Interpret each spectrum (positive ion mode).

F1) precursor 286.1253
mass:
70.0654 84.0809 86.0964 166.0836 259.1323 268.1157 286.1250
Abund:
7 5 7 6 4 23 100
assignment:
[C4H8N+] [C5H10N+] [C5H12N+] [C7H13NNaO2+] - [C11H19NNaO5+ loss of H2O] [precursor]
Annotation: Ion C11H21NNaO6+, likely [M+Na]+ of C11H21NO6; structure open. Elutes at 0.7 min.

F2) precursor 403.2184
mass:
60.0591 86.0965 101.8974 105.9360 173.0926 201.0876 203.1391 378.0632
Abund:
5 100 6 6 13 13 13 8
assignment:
- [C5H12N+] - - [C7H13N2O3+] [C8H13N2O4+] [C9H19N2O3+] -
Annotation: Ion C17H31N4O7+, likely [M+H]+ of C17H30N4O7; structure open. Elutes at 0.9 min.

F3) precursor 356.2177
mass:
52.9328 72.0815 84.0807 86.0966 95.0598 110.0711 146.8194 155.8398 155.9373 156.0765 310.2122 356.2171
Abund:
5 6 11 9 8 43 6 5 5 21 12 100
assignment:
- [C4H10N+] [C5H10N+] [C5H12N+] [C5H7N2+] [C5H8N3+] - - - [C6H10N3O2+] [C16H28N3O3+ loss of CH2O2] [precursor]
Annotation: Ion C17H30N3O5+, likely [M+H]+ of C17H29N3O5; structure open. Likely class: Carboxylic acids and derivatives. Elutes at 2.0 min.

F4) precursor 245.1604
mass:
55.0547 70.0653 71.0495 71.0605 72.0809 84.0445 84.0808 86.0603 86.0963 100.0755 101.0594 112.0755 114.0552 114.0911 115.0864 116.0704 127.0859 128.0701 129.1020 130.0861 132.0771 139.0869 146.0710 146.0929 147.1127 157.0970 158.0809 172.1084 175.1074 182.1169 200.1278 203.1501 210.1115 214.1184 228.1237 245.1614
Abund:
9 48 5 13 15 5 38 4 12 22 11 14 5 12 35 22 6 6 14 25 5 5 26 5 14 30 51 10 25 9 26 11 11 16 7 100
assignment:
[C4H7+] [C4H8N+] [C4H7O+] [C3H7N2+] [C4H10N+] [C4H6NO+] [C5H10N+] [C4H8NO+] [C5H12N+] [C5H10NO+] [C5H9O2+] [C6H10NO+] [C5H8NO2+] [C6H12NO+] [C5H11N2O+] [C5H10NO2+] [C6H11N2O+] [C6H10NO2+] [C6H13N2O+] [C6H12NO2+] [C4H10N3O2+] [C7H11N2O+] [C8H8N3+ loss of C2H13NO3] [C5H12N3O2+ loss of C5H9NO] [C6H15N2O2+ loss of C4H6N2O] [C7H13N2O2+ loss of C3H8N2O] [C7H12NO3+ loss of C3H9N3] [C7H14N3O2+ loss of C3H7NO] [C7H15N2O3+ loss of C3H6N2] - - [C8H19N4O2+ loss of C2H2O] - [C9H16N3O3+ loss of CH5N] - [precursor]
Annotation: Composition C10H21N4O3+; not identified further. This ion alone may not settle the call. Elutes at 0.4 min.

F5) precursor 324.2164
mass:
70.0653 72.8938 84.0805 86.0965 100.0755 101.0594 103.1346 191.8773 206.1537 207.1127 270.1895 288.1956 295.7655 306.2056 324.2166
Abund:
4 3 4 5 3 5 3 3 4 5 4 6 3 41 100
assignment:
[C4H8N+] - [C5H10N+] [C5H12N+] [C5H10NO+] [C5H9O2+] - - [C13H20NO+] - - [C18H26NO2+ loss of 2 H2O] - [C18H28NO3+ loss of H2O] [precursor]
Annotation: Best ion formula, uncertain: C18H30NO4+. Elutes at 2.1 min.

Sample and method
Organism or sample type: Rattus
Mass spectrometer: Q Exactive
Study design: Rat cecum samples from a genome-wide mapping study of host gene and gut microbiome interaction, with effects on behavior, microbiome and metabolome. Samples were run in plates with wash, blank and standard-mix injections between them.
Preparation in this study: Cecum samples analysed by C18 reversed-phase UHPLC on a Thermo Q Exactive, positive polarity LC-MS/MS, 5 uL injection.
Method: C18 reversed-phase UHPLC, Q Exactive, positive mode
Material: cecum
Project: SEED - Rat Cecum
Keywords: SEED, CMI, rat, cecum
Accession: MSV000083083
